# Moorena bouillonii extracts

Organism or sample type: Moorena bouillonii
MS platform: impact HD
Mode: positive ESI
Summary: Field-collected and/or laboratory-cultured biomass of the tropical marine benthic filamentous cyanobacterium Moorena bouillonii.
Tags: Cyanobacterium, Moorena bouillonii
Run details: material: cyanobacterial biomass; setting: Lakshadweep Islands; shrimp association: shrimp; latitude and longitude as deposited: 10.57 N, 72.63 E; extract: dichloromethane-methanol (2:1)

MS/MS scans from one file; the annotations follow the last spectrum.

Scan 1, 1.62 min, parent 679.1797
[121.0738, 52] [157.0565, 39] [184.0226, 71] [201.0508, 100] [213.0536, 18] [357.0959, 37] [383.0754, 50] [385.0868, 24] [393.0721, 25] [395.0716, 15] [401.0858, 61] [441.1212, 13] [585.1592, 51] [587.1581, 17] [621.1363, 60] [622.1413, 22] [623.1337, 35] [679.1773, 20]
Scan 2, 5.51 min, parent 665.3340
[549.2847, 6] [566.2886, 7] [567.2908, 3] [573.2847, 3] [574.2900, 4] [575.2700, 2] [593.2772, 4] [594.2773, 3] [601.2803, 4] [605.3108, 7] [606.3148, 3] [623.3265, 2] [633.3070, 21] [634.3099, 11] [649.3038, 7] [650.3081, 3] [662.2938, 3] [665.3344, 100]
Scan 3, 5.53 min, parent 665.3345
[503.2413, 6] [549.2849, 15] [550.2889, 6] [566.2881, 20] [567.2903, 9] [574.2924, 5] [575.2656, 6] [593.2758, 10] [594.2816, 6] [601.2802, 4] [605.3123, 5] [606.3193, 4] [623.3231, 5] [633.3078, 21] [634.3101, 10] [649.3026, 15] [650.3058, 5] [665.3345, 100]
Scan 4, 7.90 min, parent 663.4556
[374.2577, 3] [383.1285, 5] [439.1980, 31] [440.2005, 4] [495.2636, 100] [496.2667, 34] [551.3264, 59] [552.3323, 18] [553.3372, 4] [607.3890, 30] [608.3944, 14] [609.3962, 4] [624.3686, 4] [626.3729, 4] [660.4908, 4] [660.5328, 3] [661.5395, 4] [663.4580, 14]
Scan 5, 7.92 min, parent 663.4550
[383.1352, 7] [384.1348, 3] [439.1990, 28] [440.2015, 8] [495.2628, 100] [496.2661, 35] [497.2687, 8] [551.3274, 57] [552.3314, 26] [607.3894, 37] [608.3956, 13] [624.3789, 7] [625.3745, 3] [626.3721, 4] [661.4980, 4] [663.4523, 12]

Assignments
1 (679.1797): Formula C31H26F3N8O5P ([M+H]+), rings plus double bonds: 22. No structure assigned.
Annotated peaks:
- 621.1363 C28H21F3N8O4P+ (loss of C3H6O)
- 679.1773 C31H27F3N8O5P+ precursor
2 (665.3340): C39H45N4O6+; most likely C39H44N4O6 as [M+H]+. No structure assigned. Likely class: Tetrapyrroles and derivatives.
Annotated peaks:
- 549.2847 C34H37N4O3+ (loss of C5H8O3)
- 573.2847 C36H37N4O3+ (loss of C3H8O3)
- 574.2900 C33H40N3O6+ (loss of C6H5N)
- 594.2773 C39H36N3O3+ (loss of H9NO3)
- 601.2803 C37H37N4O4+ (loss of C2H8O2)
- 605.3108 C37H41N4O4+ (loss of C2H4O2)
- 633.3070 C38H41N4O5+ (loss of CH4O)
- 649.3038 C38H41N4O6+ (loss of CH4)
- 665.3344 C39H45N4O6+ precursor
3 (665.3345): C39H45N4O6+; most likely C39H44N4O6 as [M+H]+. No structure assigned. Likely class: Tetrapyrroles and derivatives.
Annotated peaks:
- 549.2849 C34H37N4O3+ (loss of C5H8O3)
- 574.2924 C33H40N3O6+ (loss of C6H5N)
- 575.2656 C35H35N4O4+ (loss of C4H10O2)
- 593.2758 C35H37N4O5+ (loss of C4H8O)
- 594.2816 C35H38N4O5+•
- 601.2802 C37H37N4O4+ (loss of C2H8O2)
- 605.3123 C37H41N4O4+ (loss of C2H4O2)
- 623.3231 C37H43N4O5+ (loss of C2H2O)
- 633.3078 C38H41N4O5+ (loss of CH4O)
- 649.3026 C38H41N4O6+ (loss of CH4)
- 665.3345 C39H45N4O6+ precursor
4 (663.4556): Neutral formula C42H63O4P ([M+H]+); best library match Tris(2,4-di-tert-butylphenyl)phosphate, SMILES CC(C)(C)c1ccc(OP(=O)(Oc2ccc(C(C)(C)C)cc2C(C)(C)C)Oc2ccc(C(C)(C)C)cc2C(C)(C)C)c(C(C)(C)C)c1.
Annotated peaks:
- 551.3264 C34H48O4P+ (loss of C8H16)
- 607.3890 C38H56O4P+ (loss of C4H8)
- 663.4580 C42H64O4P+ precursor
5 (663.4550): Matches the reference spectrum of Tris(2,4-di-tert-butylphenyl)phosphate. Formula C42H63O4P, ion [M+H]+, structure CC(C)(C)c1ccc(OP(=O)(Oc2ccc(C(C)(C)C)cc2C(C)(C)C)Oc2ccc(C(C)(C)C)cc2C(C)(C)C)c(C(C)(C)C)c1.
Annotated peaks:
- 551.3274 C34H48O4P+ (loss of C8H16)
- 607.3894 C38H56O4P+ (loss of C4H8)
- 663.4523 C42H64O4P+ precursor
